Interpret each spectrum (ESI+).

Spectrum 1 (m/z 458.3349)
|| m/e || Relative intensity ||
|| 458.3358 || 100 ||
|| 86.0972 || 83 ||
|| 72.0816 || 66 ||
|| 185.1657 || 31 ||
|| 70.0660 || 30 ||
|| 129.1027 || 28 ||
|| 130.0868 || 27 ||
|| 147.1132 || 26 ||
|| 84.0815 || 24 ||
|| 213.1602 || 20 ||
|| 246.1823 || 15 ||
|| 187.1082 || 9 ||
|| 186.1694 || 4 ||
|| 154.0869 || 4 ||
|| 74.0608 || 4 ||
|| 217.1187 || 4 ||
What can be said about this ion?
Composition C22H44N5O5+; not identified further. Likely class: Polypeptides. RT 3.9 min.
Assigned peaks: 70.0660: C4H8N+; 72.0816: C4H10N+; 74.0608: C3H8NO+; 84.0815: C5H10N+; 86.0972: C5H12N+; 129.1027: C6H13N2O+; 130.0868: C6H12NO2+; 147.1132: C6H15N2O2+; 154.0869: C8H12NO2+; 185.1657: C10H21N2O+; 187.1082: C8H15N2O3+; 213.1602: C11H21N2O2+; 217.1187: C9H17N2O4+; 246.1823: C11H24N3O3+; 458.3358: precursor

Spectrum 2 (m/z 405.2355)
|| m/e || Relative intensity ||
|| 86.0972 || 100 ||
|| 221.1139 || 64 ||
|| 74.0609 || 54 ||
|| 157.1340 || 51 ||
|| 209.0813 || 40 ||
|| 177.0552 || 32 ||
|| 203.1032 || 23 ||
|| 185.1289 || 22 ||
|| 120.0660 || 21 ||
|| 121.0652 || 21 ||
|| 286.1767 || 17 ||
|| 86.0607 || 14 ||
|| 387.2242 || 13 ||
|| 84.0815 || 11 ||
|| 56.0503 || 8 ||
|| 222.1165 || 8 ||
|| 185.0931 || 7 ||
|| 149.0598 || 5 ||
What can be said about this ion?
C17H33N4O7+; most likely C17H32N4O7 as [M+H]+. No structure assigned. RT 3.7 min.
Assigned peaks: 56.0503: C3H6N+; 74.0609: C3H8NO+; 84.0815: C5H10N+; 86.0607: C4H8NO+; 86.0972: C5H12N+; 120.0660: C4H10NO3+; 121.0652: C8H9O+; 149.0598: C9H9O2+; 157.1340: C8H17N2O+; 177.0552: C10H9O3+; 185.0931: C8H13N2O3+; 185.1289: C9H17N2O2+; 203.1032: C8H15N2O4+; 209.0813: C11H13O4+; 221.1139: C8H17N2O5+; 286.1767: C13H24N3O4+

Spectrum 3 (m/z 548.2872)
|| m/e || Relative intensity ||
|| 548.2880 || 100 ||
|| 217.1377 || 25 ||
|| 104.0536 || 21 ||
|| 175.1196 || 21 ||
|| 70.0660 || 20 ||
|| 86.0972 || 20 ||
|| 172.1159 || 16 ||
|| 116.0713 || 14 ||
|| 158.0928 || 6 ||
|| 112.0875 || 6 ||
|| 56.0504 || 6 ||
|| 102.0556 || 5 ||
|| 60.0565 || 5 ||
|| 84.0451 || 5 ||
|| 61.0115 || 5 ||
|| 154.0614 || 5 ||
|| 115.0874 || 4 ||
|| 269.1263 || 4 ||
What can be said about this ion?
C22H42N7O7S+; most likely C22H41N7O7S as [M+H]+. No structure assigned. Likely class: Polypeptides. RT 3.8 min.
Assigned peaks: 56.0504: C3H6N+; 61.0115: C2H5S+; 70.0660: C4H8N+; 84.0451: C4H6NO+; 86.0972: C5H12N+; 102.0556: C4H8NO2+; 104.0536: C4H10NS+; 112.0875: C5H10N3+; 115.0874: C5H11N2O+; 116.0713: C5H10NO2+; 154.0614: C6H8N3O2+; 158.0928: C6H12N3O2+; 172.1159: C9H18NS+; 175.1196: C6H15N4O2+; 217.1377: C10H21N2OS+; 269.1263: C11H17N4O4+; 548.2880: precursor

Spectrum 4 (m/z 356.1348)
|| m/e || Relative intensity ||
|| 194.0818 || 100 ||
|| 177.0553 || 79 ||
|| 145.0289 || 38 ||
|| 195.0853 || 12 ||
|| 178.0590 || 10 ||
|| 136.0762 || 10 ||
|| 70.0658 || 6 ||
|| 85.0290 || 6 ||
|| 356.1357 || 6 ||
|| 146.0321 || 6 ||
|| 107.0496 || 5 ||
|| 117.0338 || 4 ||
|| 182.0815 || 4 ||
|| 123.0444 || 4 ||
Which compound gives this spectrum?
C16H22NO8+; most likely C16H21NO8 as [M+H]+. No structure assigned. RT 4.1 min.
Assigned peaks: 70.0658: C4H8N+; 85.0290: C4H5O2+; 107.0496: C7H7O+; 117.0338: C8H5O+; 123.0444: C7H7O2+; 136.0762: C8H10NO+; 145.0289: C9H5O2+; 177.0553: C10H9O3+; 182.0815: C9H12NO3+; 194.0818: C10H12NO3+; 356.1357: precursor

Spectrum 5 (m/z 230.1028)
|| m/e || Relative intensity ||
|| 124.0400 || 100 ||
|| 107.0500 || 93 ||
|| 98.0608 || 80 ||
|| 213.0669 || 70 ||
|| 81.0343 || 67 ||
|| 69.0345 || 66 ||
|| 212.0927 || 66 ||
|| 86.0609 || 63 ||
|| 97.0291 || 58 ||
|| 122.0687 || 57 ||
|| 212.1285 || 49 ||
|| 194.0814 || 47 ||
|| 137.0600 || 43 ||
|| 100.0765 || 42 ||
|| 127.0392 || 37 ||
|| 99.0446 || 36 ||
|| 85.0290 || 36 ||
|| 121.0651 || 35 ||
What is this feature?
Unknown. RT 3.7 min.

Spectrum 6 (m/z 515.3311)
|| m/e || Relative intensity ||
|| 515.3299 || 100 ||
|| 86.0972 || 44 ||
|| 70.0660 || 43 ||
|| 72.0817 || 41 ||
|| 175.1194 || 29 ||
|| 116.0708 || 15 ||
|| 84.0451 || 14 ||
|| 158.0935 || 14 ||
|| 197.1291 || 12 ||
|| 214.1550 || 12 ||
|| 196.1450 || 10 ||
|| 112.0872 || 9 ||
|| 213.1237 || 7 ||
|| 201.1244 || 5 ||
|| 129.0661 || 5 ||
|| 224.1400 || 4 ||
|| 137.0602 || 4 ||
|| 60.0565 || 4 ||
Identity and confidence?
C22H43N8O6+; most likely C22H42N8O6 as [M+H]+. No structure assigned. RT 3.8 min.
Assigned peaks: 70.0660: C4H8N+; 72.0817: C4H10N+; 84.0451: C4H6NO+; 86.0972: C5H12N+; 112.0872: C5H10N3+; 116.0708: C5H10NO2+; 129.0661: C5H9N2O2+; 137.0602: C8H9O2+; 158.0935: C6H12N3O2+; 175.1194: C6H15N4O2+; 196.1450: C10H18N3O+; 197.1291: C10H17N2O2+; 201.1244: C9H17N2O3+; 213.1237: C10H17N2O3+; 224.1400: C11H18N3O2+; 515.3299: precursor

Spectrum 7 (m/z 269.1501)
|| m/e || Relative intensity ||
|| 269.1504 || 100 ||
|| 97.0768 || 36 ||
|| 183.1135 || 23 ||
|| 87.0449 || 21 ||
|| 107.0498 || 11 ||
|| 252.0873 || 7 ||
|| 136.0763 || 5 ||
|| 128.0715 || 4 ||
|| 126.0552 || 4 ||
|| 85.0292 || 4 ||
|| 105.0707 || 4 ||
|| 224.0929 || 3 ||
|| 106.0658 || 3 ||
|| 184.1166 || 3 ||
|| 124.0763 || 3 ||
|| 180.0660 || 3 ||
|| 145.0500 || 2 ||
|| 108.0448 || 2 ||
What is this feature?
Tentative composition C13H21N2O4+. RT 4.0 min.
Assigned peaks: 85.0292: C4H5O2+; 87.0449: C4H7O2+; 97.0768: C5H9N2+; 105.0707: C8H9+; 106.0658: C7H8N+; 107.0498: C7H7O+; 108.0448: C6H6NO+; 124.0763: C7H10NO+; 126.0552: C6H8NO2+; 128.0715: C6H10NO2+; 136.0763: C8H10NO+; 145.0500: C6H9O4+; 180.0660: C9H10NO3+ (C4H11NO lost); 183.1135: C9H15N2O2+ (C4H6O2 lost); 224.0929: C11H14NO4+ (C2H7N lost); 269.1504: precursor

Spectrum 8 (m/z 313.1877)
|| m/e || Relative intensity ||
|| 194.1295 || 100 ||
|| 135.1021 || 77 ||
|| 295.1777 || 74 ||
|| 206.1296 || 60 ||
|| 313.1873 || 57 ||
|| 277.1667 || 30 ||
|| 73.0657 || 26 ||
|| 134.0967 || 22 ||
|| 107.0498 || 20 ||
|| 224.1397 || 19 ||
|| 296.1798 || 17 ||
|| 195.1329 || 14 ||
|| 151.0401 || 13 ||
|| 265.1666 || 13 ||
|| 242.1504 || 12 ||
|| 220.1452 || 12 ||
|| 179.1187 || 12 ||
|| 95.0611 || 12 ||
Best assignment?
Tentative composition C14H25N4O4+. RT 3.7 min.
Assigned peaks: 73.0657: C4H9O+; 95.0611: C5H7N2+; 107.0498: C7H7O+; 134.0967: C9H12N+; 135.1021: C6H15O3+; 151.0401: C8H7O3+; 179.1187: C10H15N2O+; 194.1295: C10H16N3O+; 206.1296: C11H16N3O+; 220.1452: C12H18N3O+ (C2H7NO3 lost); 224.1397: C11H18N3O2+ (C3H7NO2 lost); 242.1504: C11H20N3O3+ (C3H5NO lost); 265.1666: C13H21N4O2+ (CH4O2 lost); 277.1667: C14H21N4O2+ (2 H2O lost); 295.1777: C14H23N4O3+ (H2O lost); 313.1873: precursor

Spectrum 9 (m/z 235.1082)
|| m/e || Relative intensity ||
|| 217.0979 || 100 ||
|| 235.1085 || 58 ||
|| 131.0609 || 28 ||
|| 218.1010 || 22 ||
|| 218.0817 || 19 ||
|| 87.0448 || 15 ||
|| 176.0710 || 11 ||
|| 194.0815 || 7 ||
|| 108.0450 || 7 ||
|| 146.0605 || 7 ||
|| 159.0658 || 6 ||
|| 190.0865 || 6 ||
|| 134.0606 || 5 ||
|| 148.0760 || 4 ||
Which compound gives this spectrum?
Composition C12H15N2O3+; not identified further. RT 3.8 min.
Assigned peaks: 87.0448: C4H7O2+; 108.0450: C6H6NO+; 131.0609: C8H7N2+; 134.0606: C8H8NO+; 146.0605: C9H8NO+ (C3H7NO2 lost); 148.0760: C9H10NO+ (C3H5NO2 lost); 176.0710: C10H10NO2+ (C2H5NO lost); 190.0865: C11H12NO2+ (CH3NO lost); 194.0815: C10H12NO3+ (C2H3N lost); 217.0979: C12H13N2O2+ (H2O lost); 218.0817: C12H12NO3+ (NH3 lost); 235.1085: precursor

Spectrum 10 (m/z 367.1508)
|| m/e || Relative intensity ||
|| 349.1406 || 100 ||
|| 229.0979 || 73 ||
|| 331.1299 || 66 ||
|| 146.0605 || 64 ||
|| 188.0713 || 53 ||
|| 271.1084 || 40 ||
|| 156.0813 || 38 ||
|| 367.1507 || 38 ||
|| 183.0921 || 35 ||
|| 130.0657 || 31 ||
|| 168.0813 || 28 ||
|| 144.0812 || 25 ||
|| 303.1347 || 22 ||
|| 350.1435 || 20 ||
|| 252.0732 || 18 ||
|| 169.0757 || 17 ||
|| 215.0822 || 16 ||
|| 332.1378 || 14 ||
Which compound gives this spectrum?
C17H23N2O7+; most likely C17H22N2O7 as [M+H]+. No structure assigned. RT 4.0 min.
Assigned peaks: 130.0657: C9H8N+; 144.0812: C10H10N+; 146.0605: C9H8NO+; 156.0813: C11H10N+; 168.0813: C12H10N+; 183.0921: C12H11N2+; 188.0713: C11H10NO2+; 215.0822: C12H11N2O2+; 229.0979: C13H13N2O2+; 271.1084: C15H15N2O3+ (C2H8O4 lost); 303.1347: C16H19N2O4+ (CH2O2 + H2O lost); 331.1299: C17H19N2O5+ (2 H2O lost); 332.1378: C17H20N2O5+•; 349.1406: C17H21N2O6+ (H2O lost); 367.1507: precursor
Structure candidates for C17H22N2O7 [M+H]+, most likely first: 1-beta-D-Glucopyranosyl-L-tryptophan, NC(Cc1cn(C2OC(CO)C(O)C(O)C2O)c2ccccc12)C(=O)O, p=0.10; Tryptophan 2-C-mannoside, NC(Cc1c(C2OC(CO)C(O)C(O)C2O)[nH]c2ccccc12)C(=O)O, p=0.05; something else, p=0.85

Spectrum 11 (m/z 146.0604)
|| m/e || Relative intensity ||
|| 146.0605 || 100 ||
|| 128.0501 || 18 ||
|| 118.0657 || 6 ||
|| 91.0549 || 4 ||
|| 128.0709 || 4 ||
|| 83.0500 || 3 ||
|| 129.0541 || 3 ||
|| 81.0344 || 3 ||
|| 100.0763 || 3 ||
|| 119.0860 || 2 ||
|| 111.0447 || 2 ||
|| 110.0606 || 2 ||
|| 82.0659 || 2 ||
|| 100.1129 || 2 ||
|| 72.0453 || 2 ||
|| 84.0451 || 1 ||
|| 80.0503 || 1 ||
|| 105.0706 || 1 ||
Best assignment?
Composition C9H8NO+; not identified further. Likely class: Quinolines and derivatives. RT 4.0 min.
Assigned peaks: 80.0503: C5H6N+ (C4H2O lost); 81.0344: C5H5O+ (C4H3N lost); 91.0549: C7H7+ (C2HNO lost); 118.0657: C8H8N+ (CO lost); 128.0501: C9H6N+ (H2O lost); 146.0605: precursor

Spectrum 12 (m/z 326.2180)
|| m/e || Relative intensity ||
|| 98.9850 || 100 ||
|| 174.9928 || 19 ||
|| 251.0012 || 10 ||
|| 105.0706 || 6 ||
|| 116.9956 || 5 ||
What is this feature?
No annotation. RT 3.9 min.

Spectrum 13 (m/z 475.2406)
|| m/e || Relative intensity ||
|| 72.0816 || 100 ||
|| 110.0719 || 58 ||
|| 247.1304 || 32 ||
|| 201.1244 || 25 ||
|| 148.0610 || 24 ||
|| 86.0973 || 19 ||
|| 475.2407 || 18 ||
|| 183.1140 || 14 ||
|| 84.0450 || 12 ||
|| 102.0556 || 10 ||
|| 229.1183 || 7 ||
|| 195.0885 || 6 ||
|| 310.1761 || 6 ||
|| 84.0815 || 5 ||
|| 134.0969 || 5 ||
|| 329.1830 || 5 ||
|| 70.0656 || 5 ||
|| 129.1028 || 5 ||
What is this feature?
C20H35N4O9+; most likely C20H34N4O9 as [M+H]+. No structure assigned. Likely class: Polypeptides. RT 3.9 min.
Assigned peaks: 70.0656: C4H8N+; 72.0816: C4H10N+; 84.0450: C4H6NO+; 84.0815: C5H10N+; 86.0973: C5H12N+; 102.0556: C4H8NO2+; 110.0719: C5H8N3+; 129.1028: C6H13N2O+; 134.0969: C9H12N+; 148.0610: C5H10NO4+; 183.1140: C9H15N2O2+; 195.0885: C8H11N4O2+; 201.1244: C9H17N2O3+; 247.1304: C10H19N2O5+; 329.1830: C14H25N4O5+; 475.2407: precursor
Structure candidates for C20H34N4O9 [M+H]+, most likely first: CC(C)C(NC(=O)C(N)CCC(=O)O)C(=O)NC(C(=O)NC(CCC(=O)O)C(=O)O)C(C)C (in silico), p=0.20; something else, p=0.80

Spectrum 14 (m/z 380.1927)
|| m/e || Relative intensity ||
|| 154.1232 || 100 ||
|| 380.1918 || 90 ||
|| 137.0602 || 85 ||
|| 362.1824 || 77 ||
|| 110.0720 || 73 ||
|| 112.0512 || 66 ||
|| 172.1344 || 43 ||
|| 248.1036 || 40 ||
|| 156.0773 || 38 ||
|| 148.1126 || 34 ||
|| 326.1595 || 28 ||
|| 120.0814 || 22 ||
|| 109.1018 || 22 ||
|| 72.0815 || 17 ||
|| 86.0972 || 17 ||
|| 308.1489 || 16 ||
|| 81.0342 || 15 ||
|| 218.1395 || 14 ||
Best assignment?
Tentative composition C16H30NO9+. RT 3.9 min.
Assigned peaks: 72.0815: C4H10N+; 81.0342: C5H5O+; 86.0972: C5H12N+; 109.1018: C8H13+; 120.0814: C8H10N+; 137.0602: C8H9O2+; 148.1126: C10H14N+; 154.1232: C9H16NO+; 172.1344: C9H18NO2+; 218.1395: C10H20NO4+; 362.1824: C16H28NO8+ (H2O lost); 380.1918: precursor

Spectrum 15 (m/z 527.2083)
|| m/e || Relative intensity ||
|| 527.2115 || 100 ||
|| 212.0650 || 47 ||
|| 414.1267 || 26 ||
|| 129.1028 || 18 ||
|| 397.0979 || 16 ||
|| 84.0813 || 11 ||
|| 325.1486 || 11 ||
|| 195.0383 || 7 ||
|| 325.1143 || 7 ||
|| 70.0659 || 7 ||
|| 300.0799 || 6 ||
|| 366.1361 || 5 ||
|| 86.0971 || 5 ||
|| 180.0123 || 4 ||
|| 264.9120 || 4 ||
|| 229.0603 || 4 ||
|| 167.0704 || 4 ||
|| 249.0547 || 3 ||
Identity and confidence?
C19H32N6NaO10+; most likely C19H32N6O10 as [M+Na]+. No structure assigned. Another ion of the same compound would help confirm this. RT 3.9 min.
Assigned peaks: 70.0659: C4H8N+; 84.0813: C5H10N+; 86.0971: C5H12N+; 129.1028: C6H13N2O+; 167.0704: C9H11O3+; 180.0123: C2H7NNaO7+; 195.0383: C6H8N2NaO4+; 212.0650: C6H11N3NaO4+; 229.0603: C10H10N2NaO3+; 300.0799: C6H14N5O9+; 325.1486: C9H21N6O7+; 397.0979: C13H18N4NaO9+; 527.2115: precursor

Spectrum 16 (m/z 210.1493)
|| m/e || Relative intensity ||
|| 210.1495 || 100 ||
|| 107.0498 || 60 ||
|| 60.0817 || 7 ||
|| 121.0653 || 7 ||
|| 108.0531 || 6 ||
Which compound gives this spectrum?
Composition C12H20NO2+; not identified further. RT 3.8 min.
Assigned peaks: 60.0817: C3H10N+; 107.0498: C7H7O+; 121.0653: C8H9O+ (C4H11NO lost); 210.1495: precursor
Structure candidates for C12H20NO2 [M]+, most likely first: 2-[(4-hydroxyphenyl)methoxy]ethyl-trimethylazanium, C[N+](C)(C)CCOCc1ccc(O)cc1, p=0.07; C[N+](C)(C)CC(O)Cc1ccc(O)cc1 (in silico), p=0.05; something else, p=0.88

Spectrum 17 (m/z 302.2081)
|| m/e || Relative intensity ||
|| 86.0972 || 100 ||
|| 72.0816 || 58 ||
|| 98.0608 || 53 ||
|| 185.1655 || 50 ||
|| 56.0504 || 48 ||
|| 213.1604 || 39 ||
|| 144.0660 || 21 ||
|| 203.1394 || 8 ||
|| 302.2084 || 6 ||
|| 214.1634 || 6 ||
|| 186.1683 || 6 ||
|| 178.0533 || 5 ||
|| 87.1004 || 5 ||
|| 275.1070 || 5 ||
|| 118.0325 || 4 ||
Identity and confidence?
C14H28N3O4+; most likely C14H27N3O4 as [M+H]+. No structure assigned. RT 4.1 min.
Assigned peaks: 56.0504: C3H6N+; 72.0816: C4H10N+; 86.0972: C5H12N+; 98.0608: C5H8NO+; 144.0660: C6H10NO3+; 185.1655: C10H21N2O+; 203.1394: C9H19N2O3+ (C5H9NO lost); 213.1604: C11H21N2O2+ (C3H7NO2 lost); 302.2084: precursor
Structure candidates for C14H27N3O4 [M+H]+, most likely first: Ile-Val-Ala, CCC(C)C(N)C(=O)NC(C(=O)NC(C)C(=O)O)C(C)C, p=0.15; Val-Ile-Ala, CCC(C)C(NC(=O)C(N)C(C)C)C(=O)NC(C)C(=O)O, p=0.04; Leu-Val-Ala, CC(C)CC(N)C(=O)NC(C(=O)NC(C)C(=O)O)C(C)C, p=0.03; something else, p=0.78

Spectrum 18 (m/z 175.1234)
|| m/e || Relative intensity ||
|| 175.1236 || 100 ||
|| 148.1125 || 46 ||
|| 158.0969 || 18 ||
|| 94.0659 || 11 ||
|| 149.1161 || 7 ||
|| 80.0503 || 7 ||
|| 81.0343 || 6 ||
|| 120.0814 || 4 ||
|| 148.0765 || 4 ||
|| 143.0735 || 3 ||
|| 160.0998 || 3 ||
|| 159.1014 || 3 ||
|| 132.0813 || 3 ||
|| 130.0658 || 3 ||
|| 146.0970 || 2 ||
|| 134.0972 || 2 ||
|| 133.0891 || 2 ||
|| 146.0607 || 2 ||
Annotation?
Composition C11H15N2+; not identified further. RT 3.9 min.
Assigned peaks: 80.0503: C5H6N+ (C6H9N lost); 94.0659: C6H8N+ (C5H7N lost); 120.0814: C8H10N+ (C3H5N lost); 130.0658: C9H8N+ (C2H7N lost); 132.0813: C9H10N+ (C2H5N lost); 134.0972: C9H12N+ (C2H3N lost); 146.0970: C10H12N+ (CH3N lost); 148.1125: C10H14N+ (HCN lost); 158.0969: C11H12N+ (NH3 lost); 175.1236: precursor

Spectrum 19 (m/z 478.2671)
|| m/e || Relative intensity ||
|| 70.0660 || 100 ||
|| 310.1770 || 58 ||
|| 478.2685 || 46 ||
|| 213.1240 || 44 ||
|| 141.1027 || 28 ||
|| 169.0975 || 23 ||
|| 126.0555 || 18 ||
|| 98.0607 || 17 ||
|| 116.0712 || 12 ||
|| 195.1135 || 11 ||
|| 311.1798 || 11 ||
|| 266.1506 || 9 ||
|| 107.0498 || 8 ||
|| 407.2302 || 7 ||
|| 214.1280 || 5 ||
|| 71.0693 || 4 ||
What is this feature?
C23H36N5O6+; most likely C23H35N5O6 as [M+H]+. No structure assigned. RT 3.8 min.
Assigned peaks: 70.0660: C4H8N+; 98.0607: C5H8NO+; 107.0498: C7H7O+; 116.0712: C5H10NO2+; 126.0555: C6H8NO2+; 141.1027: C7H13N2O+; 169.0975: C8H13N2O2+; 195.1135: C10H15N2O2+; 213.1240: C10H17N2O3+; 266.1506: C13H20N3O3+; 310.1770: C15H24N3O4+; 407.2302: C20H31N4O5+ (C3H5NO lost); 478.2685: precursor
Structure candidates for C23H35N5O6 [M+H]+, most likely first: CC(N)C(=O)N1CCCC1C(=O)N1CCCC1C(=O)N1CCCC1C(=O)N1CCCC1C(=O)O, p=0.52; something else, p=0.48

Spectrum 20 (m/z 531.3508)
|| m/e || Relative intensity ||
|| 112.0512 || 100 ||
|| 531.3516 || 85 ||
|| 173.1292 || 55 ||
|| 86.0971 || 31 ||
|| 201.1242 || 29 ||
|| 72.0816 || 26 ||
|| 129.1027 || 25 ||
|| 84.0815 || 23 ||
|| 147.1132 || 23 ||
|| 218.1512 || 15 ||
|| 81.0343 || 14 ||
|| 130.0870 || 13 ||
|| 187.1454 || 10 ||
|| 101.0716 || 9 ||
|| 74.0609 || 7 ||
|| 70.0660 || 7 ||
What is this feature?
Composition C24H47N6O7+; not identified further. Likely class: Carboxylic acids and derivatives. RT 3.8 min.
Assigned peaks: 70.0660: C4H8N+; 72.0816: C4H10N+; 74.0609: C3H8NO+; 81.0343: C5H5O+; 84.0815: C5H10N+; 86.0971: C5H12N+; 101.0716: C4H9N2O+; 112.0512: C4H6N3O+; 129.1027: C6H13N2O+; 130.0870: C6H12NO2+; 147.1132: C6H15N2O2+; 173.1292: C8H17N2O2+; 187.1454: C9H19N2O2+; 201.1242: C9H17N2O3+; 218.1512: C9H20N3O3+; 531.3516: precursor

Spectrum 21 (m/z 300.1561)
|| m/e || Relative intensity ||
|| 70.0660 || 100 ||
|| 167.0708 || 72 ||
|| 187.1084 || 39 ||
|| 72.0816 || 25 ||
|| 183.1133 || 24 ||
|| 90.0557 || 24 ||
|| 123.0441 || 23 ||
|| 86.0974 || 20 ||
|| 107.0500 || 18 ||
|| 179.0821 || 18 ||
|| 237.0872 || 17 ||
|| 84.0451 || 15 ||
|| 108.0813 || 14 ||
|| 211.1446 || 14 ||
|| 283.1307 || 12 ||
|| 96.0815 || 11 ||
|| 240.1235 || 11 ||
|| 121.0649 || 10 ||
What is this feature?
Tentative composition C13H22N3O5+. RT 4.1 min.
Assigned peaks: 70.0660: C4H8N+; 72.0816: C4H10N+; 84.0451: C4H6NO+; 86.0974: C5H12N+; 90.0557: C3H8NO2+; 96.0815: C6H10N+; 107.0500: C7H7O+; 108.0813: C7H10N+; 121.0649: C8H9O+; 123.0441: C7H7O2+; 167.0708: C9H11O3+; 179.0821: C9H11N2O2+; 183.1133: C9H15N2O2+; 187.1084: C8H15N2O3+; 211.1446: C11H19N2O2+ (C2H3NO3 lost); 240.1235: C12H18NO4+ (CH4N2O lost); 283.1307: C13H19N2O5+ (NH3 lost)

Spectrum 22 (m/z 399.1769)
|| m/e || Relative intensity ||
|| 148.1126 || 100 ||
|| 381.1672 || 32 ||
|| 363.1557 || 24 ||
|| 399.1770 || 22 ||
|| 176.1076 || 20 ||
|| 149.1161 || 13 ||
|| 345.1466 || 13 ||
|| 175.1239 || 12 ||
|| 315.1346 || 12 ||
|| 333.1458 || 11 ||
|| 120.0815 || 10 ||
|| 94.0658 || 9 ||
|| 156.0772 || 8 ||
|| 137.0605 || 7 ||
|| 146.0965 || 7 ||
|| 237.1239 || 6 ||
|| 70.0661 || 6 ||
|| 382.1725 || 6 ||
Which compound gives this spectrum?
Best formula C18H26N2O8 as [M+H]+; not identified further. RT 3.7 min.
Assigned peaks: 70.0661: C4H8N+; 94.0658: C6H8N+; 120.0815: C8H10N+; 137.0605: C8H9O2+; 146.0965: C10H12N+; 148.1126: C10H14N+; 175.1239: C11H15N2+; 176.1076: C11H14NO+; 237.1239: C12H17N2O3+; 315.1346: C17H19N2O4+ (CH8O4 lost); 333.1458: C17H21N2O5+ (CH6O3 lost); 345.1466: C18H21N2O5+ (3 H2O lost); 381.1672: C18H25N2O7+ (H2O lost); 399.1770: precursor

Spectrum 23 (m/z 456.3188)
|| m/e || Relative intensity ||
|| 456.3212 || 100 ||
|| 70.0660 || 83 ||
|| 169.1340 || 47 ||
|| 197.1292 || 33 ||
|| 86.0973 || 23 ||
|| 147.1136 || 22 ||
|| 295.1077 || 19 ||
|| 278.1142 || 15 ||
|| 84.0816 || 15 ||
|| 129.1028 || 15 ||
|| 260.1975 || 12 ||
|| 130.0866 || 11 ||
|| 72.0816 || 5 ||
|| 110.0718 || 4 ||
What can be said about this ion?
C22H42N5O5+; most likely C22H41N5O5 as [M+H]+. No structure assigned. Likely class: Polypeptides. RT 3.9 min.
Assigned peaks: 70.0660: C4H8N+; 72.0816: C4H10N+; 84.0816: C5H10N+; 86.0973: C5H12N+; 110.0718: C5H8N3+; 129.1028: C6H13N2O+; 130.0866: C6H12NO2+; 147.1136: C6H15N2O2+; 169.1340: C9H17N2O+; 197.1292: C10H17N2O2+; 260.1975: C12H26N3O3+; 456.3212: precursor
Structure candidates for C22H41N5O5 [M+H]+, most likely first: CC(C)CC(NC(=O)C(NC(=O)C1CCCN1)C(C)C)C(=O)NC(CCCCN)C(=O)O (in silico), p=0.06; CCC(C)C(NC(=O)C(NC(=O)C1CCCN1)C(C)C)C(=O)NC(CCCCN)C(=O)O (in silico), p=0.04; something else, p=0.90

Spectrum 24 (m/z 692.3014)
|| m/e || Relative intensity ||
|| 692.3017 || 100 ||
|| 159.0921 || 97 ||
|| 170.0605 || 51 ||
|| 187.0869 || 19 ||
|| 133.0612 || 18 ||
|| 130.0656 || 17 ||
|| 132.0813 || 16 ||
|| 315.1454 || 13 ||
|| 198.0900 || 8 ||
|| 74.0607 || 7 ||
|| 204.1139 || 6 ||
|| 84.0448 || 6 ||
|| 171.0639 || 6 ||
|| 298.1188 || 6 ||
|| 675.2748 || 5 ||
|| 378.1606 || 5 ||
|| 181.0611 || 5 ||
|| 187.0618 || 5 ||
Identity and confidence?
C29H42N9O11+; most likely C29H41N9O11 as [M+H]+. No structure assigned. RT 3.8 min.
Assigned peaks: 74.0607: C3H8NO+; 84.0448: C4H6NO+; 130.0656: C9H8N+; 132.0813: C9H10N+; 133.0612: C4H9N2O3+; 159.0921: C10H11N2+; 170.0605: C11H8NO+; 181.0611: C8H9N2O3+; 187.0869: C11H11N2O+; 204.1139: C11H14N3O+; 315.1454: C15H23O7+; 675.2748: C29H39N8O11+ (NH3 lost); 692.3017: precursor

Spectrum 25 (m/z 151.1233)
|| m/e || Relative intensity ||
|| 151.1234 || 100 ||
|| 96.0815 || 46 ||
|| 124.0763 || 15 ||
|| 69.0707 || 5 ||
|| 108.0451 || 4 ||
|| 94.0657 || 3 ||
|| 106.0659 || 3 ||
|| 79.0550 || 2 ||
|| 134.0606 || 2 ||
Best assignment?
Composition C9H15N2+; not identified further. RT 4.1 min.
Assigned peaks: 69.0707: C5H9+ (C4H6N2 lost); 79.0550: C6H7+ (C3H8N2 lost); 94.0657: C6H8N+ (C3H7N lost); 96.0815: C6H10N+ (C3H5N lost); 106.0659: C7H8N+ (C2H7N lost); 151.1234: precursor

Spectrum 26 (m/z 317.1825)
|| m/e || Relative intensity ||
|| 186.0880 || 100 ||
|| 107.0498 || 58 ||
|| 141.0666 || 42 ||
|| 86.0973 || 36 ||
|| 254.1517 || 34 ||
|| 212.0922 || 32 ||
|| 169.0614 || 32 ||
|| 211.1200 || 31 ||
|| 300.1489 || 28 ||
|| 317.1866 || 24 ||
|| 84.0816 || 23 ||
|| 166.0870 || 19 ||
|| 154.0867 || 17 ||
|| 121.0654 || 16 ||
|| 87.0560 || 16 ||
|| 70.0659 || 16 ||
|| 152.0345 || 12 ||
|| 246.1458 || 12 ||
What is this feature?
C13H25N4O5+; most likely C13H24N4O5 as [M+H]+. No structure assigned. RT 4.1 min.
Assigned peaks: 70.0659: C4H8N+; 84.0816: C5H10N+; 86.0973: C5H12N+; 87.0560: C3H7N2O+; 107.0498: C7H7O+; 121.0654: C8H9O+; 141.0666: C6H9N2O2+; 152.0345: C7H6NO3+; 154.0867: C8H12NO2+; 166.0870: C9H12NO2+; 169.0614: C7H9N2O3+; 186.0880: C7H12N3O3+; 211.1200: C9H15N4O2+; 212.0922: C10H14NO4+; 246.1458: C10H20N3O4+ (C3H5NO lost); 254.1517: C12H20N3O3+ (CH5NO2 lost); 317.1866: precursor
Structure candidates for C13H24N4O5 [M+H]+, most likely first: Ala-Asn-Ile, CCC(C)C(NC(=O)C(CC(N)=O)NC(=O)C(C)N)C(=O)O, p=0.12; something else, p=0.88

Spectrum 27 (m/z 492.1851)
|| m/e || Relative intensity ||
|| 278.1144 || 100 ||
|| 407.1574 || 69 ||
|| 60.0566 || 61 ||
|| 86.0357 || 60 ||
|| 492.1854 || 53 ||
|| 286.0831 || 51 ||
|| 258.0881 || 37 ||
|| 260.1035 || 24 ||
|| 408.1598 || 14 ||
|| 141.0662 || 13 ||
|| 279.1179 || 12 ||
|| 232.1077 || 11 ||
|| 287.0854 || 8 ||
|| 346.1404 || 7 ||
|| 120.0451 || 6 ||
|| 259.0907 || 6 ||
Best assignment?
No annotation. RT 4.1 min.

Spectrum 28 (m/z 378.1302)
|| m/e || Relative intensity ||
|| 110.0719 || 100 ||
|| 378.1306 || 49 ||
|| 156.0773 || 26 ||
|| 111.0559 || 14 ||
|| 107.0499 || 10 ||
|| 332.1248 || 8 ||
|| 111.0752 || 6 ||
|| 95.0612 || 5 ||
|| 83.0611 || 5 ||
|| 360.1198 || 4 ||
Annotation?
C17H20N3O7+; most likely C17H19N3O7 as [M+H]+. No structure assigned. RT 4.0 min.
Assigned peaks: 83.0611: C4H7N2+; 95.0612: C5H7N2+; 107.0499: C7H7O+; 110.0719: C5H8N3+; 111.0559: C5H7N2O+; 156.0773: C6H10N3O2+; 332.1248: C16H18N3O5+ (CH2O2 lost); 360.1198: C17H18N3O6+ (H2O lost); 378.1306: precursor
Structure candidates for C17H19N3O7 [M+H]+, most likely first: O=C(CC(O)(Cc1ccc(O)cc1)C(=O)O)NC(Cc1cnc[nH]1)C(=O)O (in silico), p=0.06; O=C(O)CC(O)(Cc1ccc(O)cc1)C(=O)NC(Cc1cnc[nH]1)C(=O)O (in silico), p=0.04; something else, p=0.90

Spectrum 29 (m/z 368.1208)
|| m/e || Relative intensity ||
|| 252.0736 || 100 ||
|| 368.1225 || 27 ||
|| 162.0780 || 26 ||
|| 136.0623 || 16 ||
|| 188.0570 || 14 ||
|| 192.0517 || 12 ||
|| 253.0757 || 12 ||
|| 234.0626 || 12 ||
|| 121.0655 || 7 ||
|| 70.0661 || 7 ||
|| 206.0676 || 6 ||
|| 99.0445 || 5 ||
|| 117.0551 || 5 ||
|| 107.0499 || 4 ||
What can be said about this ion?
C14H18N5O7+; most likely C14H17N5O7 as [M+H]+. No structure assigned. RT 3.9 min.
Assigned peaks: 70.0661: C4H8N+; 99.0445: C5H7O2+; 107.0499: C7H7O+; 117.0551: C5H9O3+; 121.0655: C8H9O+; 136.0623: C5H6N5+; 162.0780: C7H8N5+; 252.0736: C9H10N5O4+; 368.1225: precursor
Structure candidates for C14H17N5O7 [M+H]+, most likely first: O=C(O)CC(Nc1ncnc2c1ncn2C1CC(O)C(CO)O1)C(=O)O (in silico), p=0.21; something else, p=0.79

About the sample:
Organism or sample type: Cyrtopodium glutiniferum
Mass spectrometer: Q Exactive Plus
Preparation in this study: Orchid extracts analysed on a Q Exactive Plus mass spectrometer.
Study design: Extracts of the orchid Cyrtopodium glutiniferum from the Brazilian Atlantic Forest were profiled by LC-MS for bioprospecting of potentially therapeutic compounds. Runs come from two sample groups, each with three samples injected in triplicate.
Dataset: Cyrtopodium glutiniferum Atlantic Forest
